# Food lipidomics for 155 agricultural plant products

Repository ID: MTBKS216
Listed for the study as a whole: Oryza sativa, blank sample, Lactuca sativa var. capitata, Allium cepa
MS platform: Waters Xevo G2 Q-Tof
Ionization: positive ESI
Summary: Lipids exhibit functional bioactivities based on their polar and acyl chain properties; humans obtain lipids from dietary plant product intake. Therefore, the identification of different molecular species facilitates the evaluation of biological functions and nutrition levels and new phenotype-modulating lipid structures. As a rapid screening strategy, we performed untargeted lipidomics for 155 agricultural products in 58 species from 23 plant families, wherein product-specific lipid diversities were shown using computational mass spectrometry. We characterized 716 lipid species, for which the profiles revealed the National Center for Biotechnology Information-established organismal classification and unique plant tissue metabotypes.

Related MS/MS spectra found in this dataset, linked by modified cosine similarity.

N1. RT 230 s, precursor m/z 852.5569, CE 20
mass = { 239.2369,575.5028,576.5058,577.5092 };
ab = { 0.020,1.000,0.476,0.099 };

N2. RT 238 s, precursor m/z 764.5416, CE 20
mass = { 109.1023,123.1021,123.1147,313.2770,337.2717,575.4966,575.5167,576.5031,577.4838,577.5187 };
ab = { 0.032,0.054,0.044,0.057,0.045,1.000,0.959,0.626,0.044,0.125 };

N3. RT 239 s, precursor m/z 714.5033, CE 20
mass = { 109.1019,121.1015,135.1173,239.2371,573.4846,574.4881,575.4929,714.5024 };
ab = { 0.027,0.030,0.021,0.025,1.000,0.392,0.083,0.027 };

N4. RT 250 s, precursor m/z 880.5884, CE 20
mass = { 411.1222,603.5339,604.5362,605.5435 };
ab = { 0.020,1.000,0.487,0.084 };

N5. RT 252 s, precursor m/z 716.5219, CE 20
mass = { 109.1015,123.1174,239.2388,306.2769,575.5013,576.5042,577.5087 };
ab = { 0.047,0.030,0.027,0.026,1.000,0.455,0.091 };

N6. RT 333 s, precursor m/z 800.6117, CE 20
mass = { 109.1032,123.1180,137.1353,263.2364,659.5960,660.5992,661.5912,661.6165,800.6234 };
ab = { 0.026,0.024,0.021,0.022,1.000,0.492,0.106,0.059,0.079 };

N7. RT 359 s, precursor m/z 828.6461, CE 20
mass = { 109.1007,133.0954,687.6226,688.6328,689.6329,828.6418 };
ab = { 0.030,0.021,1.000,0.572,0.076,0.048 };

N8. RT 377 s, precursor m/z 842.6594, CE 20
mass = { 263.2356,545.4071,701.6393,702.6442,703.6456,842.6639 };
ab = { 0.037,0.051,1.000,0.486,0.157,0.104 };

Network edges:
N4 vs N1: delta m/z 28.0315, +C2H4
N1 vs N5: delta m/z 136.0350, +C4H8O5
N1 vs N2: delta m/z 88.0153, +C3H4O3
N5 vs N3: delta m/z 2.0185, +H2
N7 vs N5: delta m/z 112.1243, +C8H16
N6 vs N5: delta m/z 84.0898, +C6H12
N8 vs N5: delta m/z 126.1376, +C9H18

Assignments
N4: Lipid: PI 36:2 (C45H83O13P, [M+NH4]+).
N1: PI 34:2, C43H79O13P, [M+NH4]+; phosphatidylinositol by its class-specific fragments. Only the total of carbons and double bonds is known.
N5: [M+H]+ of PE 34:2, C39H74NO8P (rule-based lipid annotation).
N2: C40H79NO10P+; most likely C40H75O10P as [M+NH4]+. No structure assigned. Class: Glycerophospholipids.
N3: Lipid: PE 34:3 (C39H72NO8P, [M+H]+).
N7: Ion formula C47H91NO8P+; adduct and structure open. Estimated probability 0.99.
N6: PE 40:2, C45H86NO8P, [M+H]+; phosphatidylethanolamine by its class-specific fragments.
N8: Fragments are those of a phosphatidylethanolamine. Mass fits PE 43:2, C48H92NO8P, as [M+H]+.
